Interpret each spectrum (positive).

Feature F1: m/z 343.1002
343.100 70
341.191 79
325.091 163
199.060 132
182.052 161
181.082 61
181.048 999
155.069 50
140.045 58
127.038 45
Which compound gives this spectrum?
Ion formula C15H19O9+; adduct and structure open. Confidence 0.99. It comes off at 2.9 min.
Annotated peaks: m/z 127.038 C6H7O3+ | m/z 155.069 C8H11O3+ | m/z 181.048 C9H9O4+ | m/z 199.060 C9H11O5+ | m/z 325.091 C15H17O8+ (loss of H2O) | m/z 343.100 C15H19O9+ precursor

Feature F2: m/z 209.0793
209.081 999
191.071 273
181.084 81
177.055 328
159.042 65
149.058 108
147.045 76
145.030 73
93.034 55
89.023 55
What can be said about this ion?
Ion formula C11H13O4+; adduct and structure open. Confidence 0.97. It comes off at 3.1 min.
Annotated peaks: m/z 89.023 C3H5O3+ | m/z 93.034 C6H5O+ | m/z 145.030 C9H5O2+ (loss of C2H8O2) | m/z 147.045 C9H7O2+ (loss of C2H6O2) | m/z 149.058 C9H9O2+ (loss of C2H4O2) | m/z 177.055 C10H9O3+ (loss of CH4O) | m/z 181.084 C10H13O3+ (loss of CO) | m/z 191.071 C11H11O3+ (loss of H2O) | m/z 209.081 C11H13O4+ precursor

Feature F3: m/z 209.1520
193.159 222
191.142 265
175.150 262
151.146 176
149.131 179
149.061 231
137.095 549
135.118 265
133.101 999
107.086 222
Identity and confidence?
Ion formula C13H21O2+; adduct and structure open. Confidence 0.92. It comes off at 3.6 min.
Annotated peaks: m/z 107.086 C8H11+ | m/z 133.101 C10H13+ (loss of C3H8O2) | m/z 135.118 C10H15+ (loss of C3H6O2) | m/z 137.095 C9H13O+ (loss of C4H8O) | m/z 149.131 C11H17+ (loss of C2H4O2) | m/z 151.146 C11H19+ (loss of C2H2O2) | m/z 191.142 C13H19O+ (loss of H2O)

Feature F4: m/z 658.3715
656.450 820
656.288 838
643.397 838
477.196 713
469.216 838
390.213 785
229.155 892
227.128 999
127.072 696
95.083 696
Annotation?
Precursor ion composition C33H57NO10P+; no structure assigned. It comes off at 5.6 min.
Annotated peaks: m/z 227.128 C12H19O4+ | m/z 469.216 C20H38O10P+

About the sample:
Mass spectrometer: maXis
Run type: blank
Method: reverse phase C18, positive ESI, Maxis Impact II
Data set: Lululemon clothes study
MassIVE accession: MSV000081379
